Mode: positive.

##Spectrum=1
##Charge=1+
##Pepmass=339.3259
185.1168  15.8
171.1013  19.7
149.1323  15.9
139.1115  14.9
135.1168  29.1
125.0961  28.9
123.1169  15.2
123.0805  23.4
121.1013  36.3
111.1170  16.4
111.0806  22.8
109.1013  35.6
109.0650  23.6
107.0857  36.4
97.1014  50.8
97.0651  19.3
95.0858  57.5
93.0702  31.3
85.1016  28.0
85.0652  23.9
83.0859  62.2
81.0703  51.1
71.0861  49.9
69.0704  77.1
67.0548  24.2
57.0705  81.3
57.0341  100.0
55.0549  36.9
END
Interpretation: Tentative: FA 22:1 (C22H42O2, [M+H]+). (fatty acid). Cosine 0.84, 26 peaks. It comes off at 7.6 min.
Peak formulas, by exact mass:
- 55.0549 C4H7+
- 57.0341 C3H5O+
- 57.0705 C4H9+
- 67.0548 C5H7+
- 69.0704 C5H9+
- 71.0861 C5H11+
- 81.0703 C6H9+
- 83.0859 C6H11+
- 85.0652 C5H9O+
- 85.1016 C6H13+
- 93.0702 C7H9+
- 95.0858 C7H11+
- 97.0651 C6H9O+
- 97.1014 C7H13+
- 107.0857 C8H11+
- 109.1013 C8H13+
- 111.0806 C7H11O+
- 111.1170 C8H15+
- 123.1169 C9H15+
- 125.0961 C8H13O+
- 135.1168 C10H15+
- 139.1115 C9H15O+
- 149.1323 C11H17+ (C11H26O2 lost)

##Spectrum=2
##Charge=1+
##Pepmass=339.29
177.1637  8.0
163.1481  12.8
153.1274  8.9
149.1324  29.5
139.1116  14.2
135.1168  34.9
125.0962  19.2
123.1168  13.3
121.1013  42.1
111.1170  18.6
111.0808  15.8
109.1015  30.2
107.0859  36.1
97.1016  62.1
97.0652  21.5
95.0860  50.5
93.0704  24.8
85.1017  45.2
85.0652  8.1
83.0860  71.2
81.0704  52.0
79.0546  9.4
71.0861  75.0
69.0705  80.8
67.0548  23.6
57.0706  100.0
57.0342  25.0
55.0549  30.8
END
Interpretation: [M+H-H2O]+ of MG 18:1, C21H40O4; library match, given at the level the spectrum supports. Alternative with the same formula: FA 21:1;O2. Belongs to monoacylglycerol. It comes off at 7.6 min.
Peak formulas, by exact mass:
- 55.0549 C4H7+
- 57.0342 C3H5O+
- 57.0706 C4H9+
- 67.0548 C5H7+
- 69.0705 C5H9+
- 71.0861 C5H11+
- 79.0546 C6H7+
- 81.0704 C6H9+
- 83.0860 C6H11+
- 85.0652 C5H9O+
- 85.1017 C6H13+
- 93.0704 C7H9+
- 95.0860 C7H11+
- 97.0652 C6H9O+
- 97.1016 C7H13+
- 107.0859 C8H11+
- 109.1015 C8H13+
- 111.0808 C7H11O+
- 111.1170 C8H15+
- 123.1168 C9H15+
- 125.0962 C8H13O+
- 135.1168 C10H15+
- 139.1116 C9H15O+
- 149.1324 C11H17+ (C10H22O3 lost)
- 153.1274 C10H17O+ (C11H22O2 lost)
- 163.1481 C12H19+ (C9H20O3 lost)
- 177.1637 C13H21+ (C8H18O3 lost)

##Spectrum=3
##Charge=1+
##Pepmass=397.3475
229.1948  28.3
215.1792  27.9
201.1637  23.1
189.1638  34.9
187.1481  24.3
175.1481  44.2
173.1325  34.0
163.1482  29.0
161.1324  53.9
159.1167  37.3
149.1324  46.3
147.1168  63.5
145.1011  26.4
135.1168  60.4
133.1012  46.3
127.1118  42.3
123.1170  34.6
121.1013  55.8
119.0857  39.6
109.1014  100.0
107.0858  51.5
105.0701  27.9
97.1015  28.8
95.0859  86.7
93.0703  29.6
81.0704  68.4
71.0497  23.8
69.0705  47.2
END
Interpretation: Formula C28H44O, ion [M+H]+. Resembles ergocalciferol (C=C1CCC(O)CC1=CC=C1CCCC2(C)C1CCC2C(C)C=CC(C)C(C)C) but not peak for peak; possibly an isomer. Class: Lipids and lipid-like molecules / Steroids and steroid derivatives. It comes off at 7.7 min.
Peak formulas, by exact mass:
- 69.0705 C5H9+
- 81.0704 C6H9+
- 93.0703 C7H9+
- 95.0859 C7H11+
- 97.1015 C7H13+
- 105.0701 C8H9+
- 107.0858 C8H11+
- 109.1014 C8H13+
- 119.0857 C9H11+
- 123.1170 C9H15+
- 135.1168 C10H15+
- 145.1011 C11H13+
- 147.1168 C11H15+
- 149.1324 C11H17+
- 159.1167 C12H15+
- 161.1324 C12H17+
- 173.1325 C13H17+
- 175.1481 C13H19+
- 187.1481 C14H19+
- 189.1638 C14H21+
- 201.1637 C15H21+ (C13H24O lost)
- 215.1792 C16H23+ (C12H22O lost)

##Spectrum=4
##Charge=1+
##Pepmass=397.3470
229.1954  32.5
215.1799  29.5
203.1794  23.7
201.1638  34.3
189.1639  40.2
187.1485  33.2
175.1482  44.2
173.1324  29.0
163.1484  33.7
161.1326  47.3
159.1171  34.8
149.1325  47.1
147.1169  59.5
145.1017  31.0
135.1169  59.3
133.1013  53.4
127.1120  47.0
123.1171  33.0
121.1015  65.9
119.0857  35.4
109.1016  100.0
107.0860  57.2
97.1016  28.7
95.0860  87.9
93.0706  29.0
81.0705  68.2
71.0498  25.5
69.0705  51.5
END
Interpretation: Tentative: ergocalciferol (C28H44O, [M+H]+), C1CC(C(C)C=CC(C)C(C)C)C2(C)CCCC(=CC=C3CC(O)CCC3=C)C12, or a close isomer. The isomer Ergosterol (CC(C)C(C)C=CC(C)C1CCC2C3=CC=C4CC(O)CCC4(C)C3CCC21C) fits about as well. Class: Steroids and steroid derivatives. It comes off at 7.7 min.
Peak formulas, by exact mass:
- 69.0705 C5H9+
- 81.0705 C6H9+
- 93.0706 C7H9+
- 95.0860 C7H11+
- 97.1016 C7H13+
- 107.0860 C8H11+
- 109.1016 C8H13+
- 119.0857 C9H11+
- 123.1171 C9H15+
- 135.1169 C10H15+
- 145.1017 C11H13+
- 147.1169 C11H15+
- 149.1325 C11H17+
- 159.1171 C12H15+
- 161.1326 C12H17+
- 173.1324 C13H17+
- 175.1482 C13H19+
- 187.1485 C14H19+
- 189.1639 C14H21+
- 201.1638 C15H21+ (C13H24O lost)
- 215.1799 C16H23+ (C12H22O lost)

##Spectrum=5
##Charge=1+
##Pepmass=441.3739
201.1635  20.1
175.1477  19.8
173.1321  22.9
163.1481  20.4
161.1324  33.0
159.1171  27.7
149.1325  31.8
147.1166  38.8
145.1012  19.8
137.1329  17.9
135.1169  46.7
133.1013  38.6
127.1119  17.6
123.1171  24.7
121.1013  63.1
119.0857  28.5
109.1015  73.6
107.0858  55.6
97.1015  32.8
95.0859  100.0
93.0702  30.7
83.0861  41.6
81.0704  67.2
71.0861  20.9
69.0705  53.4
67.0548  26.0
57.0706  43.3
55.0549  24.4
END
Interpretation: C30H52O4, seen as [M+H-2H2O]+. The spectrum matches Protopanaxatriol, CC(C)=CCCC(C)(O)C1CCC2(C)C1C(O)CC1C3(C)CCC(O)C(C)(C)C3C(O)CC12C (MSI level 2). A positional isomer or stereoisomer could give the same spectrum. Compound class: Prenol lipids. It comes off at 7.8 min.
Peak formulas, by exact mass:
- 55.0549 C4H7+
- 57.0706 C4H9+
- 67.0548 C5H7+
- 69.0705 C5H9+
- 81.0704 C6H9+
- 83.0861 C6H11+
- 93.0702 C7H9+
- 95.0859 C7H11+
- 107.0858 C8H11+
- 109.1015 C8H13+
- 119.0857 C9H11+
- 123.1171 C9H15+
- 135.1169 C10H15+
- 145.1012 C11H13+
- 147.1166 C11H15+
- 149.1325 C11H17+
- 159.1171 C12H15+
- 161.1324 C12H17+
- 163.1481 C12H19+
- 173.1321 C13H17+
- 175.1477 C13H19+
- 201.1635 C15H21+

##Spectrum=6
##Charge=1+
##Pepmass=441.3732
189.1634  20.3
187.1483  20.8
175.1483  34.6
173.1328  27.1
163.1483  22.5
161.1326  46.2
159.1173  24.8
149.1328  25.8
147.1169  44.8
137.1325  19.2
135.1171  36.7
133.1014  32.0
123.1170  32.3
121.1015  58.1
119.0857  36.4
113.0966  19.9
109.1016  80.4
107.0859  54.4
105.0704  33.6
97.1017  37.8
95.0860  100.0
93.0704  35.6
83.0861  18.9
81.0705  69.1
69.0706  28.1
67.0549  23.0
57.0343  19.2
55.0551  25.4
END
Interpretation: C30H52O4, seen as [M+H-2H2O]+. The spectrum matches Protopanaxatriol, C12(C)CCC(O)C(C)(C)C1C(O)CC1(C)C2CC(O)C2C(C(C)(O)CCC=C(C)C)CCC21C (MSI level 2). Belongs to Lipids and lipid-like molecules / Prenol lipids. It comes off at 7.9 min.
Peak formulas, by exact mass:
- 55.0551 C4H7+
- 67.0549 C5H7+
- 69.0706 C5H9+
- 81.0705 C6H9+
- 83.0861 C6H11+
- 93.0704 C7H9+
- 95.0860 C7H11+
- 105.0704 C8H9+
- 107.0859 C8H11+
- 109.1016 C8H13+
- 119.0857 C9H11+
- 123.1170 C9H15+
- 135.1171 C10H15+
- 147.1169 C11H15+
- 149.1328 C11H17+
- 159.1173 C12H15+
- 161.1326 C12H17+
- 163.1483 C12H19+
- 173.1328 C13H17+
- 175.1483 C13H19+
- 187.1483 C14H19+
- 189.1634 C14H21+

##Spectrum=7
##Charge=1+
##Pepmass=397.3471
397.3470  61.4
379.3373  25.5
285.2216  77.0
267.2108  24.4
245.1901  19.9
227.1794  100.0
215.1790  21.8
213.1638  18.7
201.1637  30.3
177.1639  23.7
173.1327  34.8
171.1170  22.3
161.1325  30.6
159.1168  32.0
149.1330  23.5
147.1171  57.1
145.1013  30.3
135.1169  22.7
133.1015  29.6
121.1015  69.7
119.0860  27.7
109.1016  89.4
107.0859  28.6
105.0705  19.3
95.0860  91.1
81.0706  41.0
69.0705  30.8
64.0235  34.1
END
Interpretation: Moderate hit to Ergosterol, C1CC2C(=CC=C3CC(O)CCC32C)C2CCC(C(C)C=CC(C)C(C)C)C12C; C28H44O as [M+H]+. The formula is firmer than the structure. The spectrum does not separate it from ergocalciferol (C=C1CCC(O)CC1=CC=C1CCCC2(C)C1CCC2C(C)C=CC(C)C(C)C). Compound class: Lipids and lipid-like molecules > Steroids and steroid derivatives. It comes off at 7.9 min.
Peak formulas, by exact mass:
- 69.0705 C5H9+
- 81.0706 C6H9+
- 95.0860 C7H11+
- 105.0705 C8H9+
- 107.0859 C8H11+
- 109.1016 C8H13+
- 119.0860 C9H11+
- 135.1169 C10H15+
- 145.1013 C11H13+
- 147.1171 C11H15+
- 149.1330 C11H17+
- 159.1168 C12H15+
- 161.1325 C12H17+
- 171.1170 C13H15+
- 173.1327 C13H17+
- 201.1637 C15H21+ (C13H24O lost)
- 213.1638 C16H21+ (C12H24O lost)
- 215.1790 C16H23+ (C12H22O lost)
- 227.1794 C17H23+ (C11H22O lost)
- 379.3373 C28H43+ (H2O lost)
- 397.3470 C28H45O+ (precursor)

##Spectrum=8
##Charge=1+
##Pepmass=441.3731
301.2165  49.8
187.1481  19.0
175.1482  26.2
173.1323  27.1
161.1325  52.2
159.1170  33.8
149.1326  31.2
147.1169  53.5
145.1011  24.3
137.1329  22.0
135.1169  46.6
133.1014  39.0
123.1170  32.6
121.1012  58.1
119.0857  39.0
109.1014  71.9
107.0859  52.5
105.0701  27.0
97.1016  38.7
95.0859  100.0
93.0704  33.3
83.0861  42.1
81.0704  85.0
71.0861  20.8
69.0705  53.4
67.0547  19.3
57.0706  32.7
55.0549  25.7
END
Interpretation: [M+H-2H2O]+, C30H52O4, CC(C)=CCCC(C)(O)C1CCC2(C)C1C(O)CC1C3(C)CCC(O)C(C)(C)C3C(O)CC12C, Protopanaxatriol [level 2] Regioisomers cannot be ruled out by MS2. Compound class: Prenol lipids. It comes off at 8.0 min.
Peak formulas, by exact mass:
- 55.0549 C4H7+
- 57.0706 C4H9+
- 67.0547 C5H7+
- 69.0705 C5H9+
- 81.0704 C6H9+
- 83.0861 C6H11+
- 93.0704 C7H9+
- 95.0859 C7H11+
- 105.0701 C8H9+
- 107.0859 C8H11+
- 109.1014 C8H13+
- 119.0857 C9H11+
- 123.1170 C9H15+
- 135.1169 C10H15+
- 145.1011 C11H13+
- 147.1169 C11H15+
- 149.1326 C11H17+
- 159.1170 C12H15+
- 161.1325 C12H17+
- 173.1323 C13H17+
- 175.1482 C13H19+
- 187.1481 C14H19+

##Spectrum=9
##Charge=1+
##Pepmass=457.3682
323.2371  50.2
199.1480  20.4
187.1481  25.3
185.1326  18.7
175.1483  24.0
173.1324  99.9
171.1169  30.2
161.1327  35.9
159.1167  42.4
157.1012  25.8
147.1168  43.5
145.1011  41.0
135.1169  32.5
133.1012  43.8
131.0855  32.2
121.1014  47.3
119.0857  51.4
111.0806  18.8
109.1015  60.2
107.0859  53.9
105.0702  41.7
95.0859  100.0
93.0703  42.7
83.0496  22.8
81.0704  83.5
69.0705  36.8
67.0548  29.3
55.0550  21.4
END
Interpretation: C30H48O3, [M+H]+: Trametenolic acid or an isomer (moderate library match). CC(C)=CCCC(C(=O)O)C1CCC2(C)C3=C(CCC12C)C1(C)CCC(O)C(C)(C)C1CC3. (Lipids and lipid-like molecules / Prenol lipids). It comes off at 8.2 min.
Peak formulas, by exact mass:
- 55.0550 C4H7+
- 67.0548 C5H7+
- 69.0705 C5H9+
- 81.0704 C6H9+
- 93.0703 C7H9+
- 95.0859 C7H11+
- 105.0702 C8H9+
- 107.0859 C8H11+
- 109.1015 C8H13+
- 119.0857 C9H11+
- 131.0855 C10H11+
- 135.1169 C10H15+
- 145.1011 C11H13+
- 147.1168 C11H15+
- 157.1012 C12H13+
- 159.1167 C12H15+
- 161.1327 C12H17+
- 171.1169 C13H15+
- 173.1324 C13H17+
- 175.1483 C13H19+
- 185.1326 C14H17+
- 187.1481 C14H19+
- 199.1480 C15H19+

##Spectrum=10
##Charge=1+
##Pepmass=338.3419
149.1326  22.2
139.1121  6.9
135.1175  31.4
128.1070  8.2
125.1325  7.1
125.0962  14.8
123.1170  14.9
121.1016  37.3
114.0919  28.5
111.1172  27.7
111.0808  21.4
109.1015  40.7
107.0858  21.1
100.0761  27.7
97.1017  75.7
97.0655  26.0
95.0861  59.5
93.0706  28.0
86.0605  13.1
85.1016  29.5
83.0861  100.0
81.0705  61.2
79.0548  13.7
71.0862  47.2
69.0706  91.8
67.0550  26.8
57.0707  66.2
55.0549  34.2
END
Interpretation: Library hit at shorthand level: FA 22:1 amide | C22H43NO | [M+H]+. Compound class: fatty acid amide. It comes off at 8.5 min.
Peak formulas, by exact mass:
- 55.0549 C4H7+
- 57.0707 C4H9+
- 67.0550 C5H7+
- 69.0706 C5H9+
- 71.0862 C5H11+
- 81.0705 C6H9+
- 83.0861 C6H11+
- 85.1016 C6H13+
- 86.0605 C4H8NO+
- 93.0706 C7H9+
- 95.0861 C7H11+
- 97.0655 C6H9O+
- 97.1017 C7H13+
- 100.0761 C5H10NO+
- 107.0858 C8H11+
- 109.1015 C8H13+
- 111.0808 C7H11O+
- 111.1172 C8H15+
- 114.0919 C6H12NO+
- 123.1170 C9H15+
- 125.0962 C8H13O+
- 125.1325 C9H17+
- 128.1070 C7H14NO+
- 135.1175 C10H15+
- 139.1121 C9H15O+ (C13H29N lost)
- 149.1326 C11H17+ (C11H27NO lost)

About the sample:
Organism or sample type: Euphorbiaceae
Acquired on: Q-Exactive Plus
Preparation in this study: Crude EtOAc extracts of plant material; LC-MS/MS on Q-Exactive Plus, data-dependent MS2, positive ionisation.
Material: plant crude extract
Setting: New Caledonia
Extract: ethyl acetate
Method: Q-Exactive Plus, ddMS2, positive mode
Study: New Caledonian Euphorbiaceae part2
Accession: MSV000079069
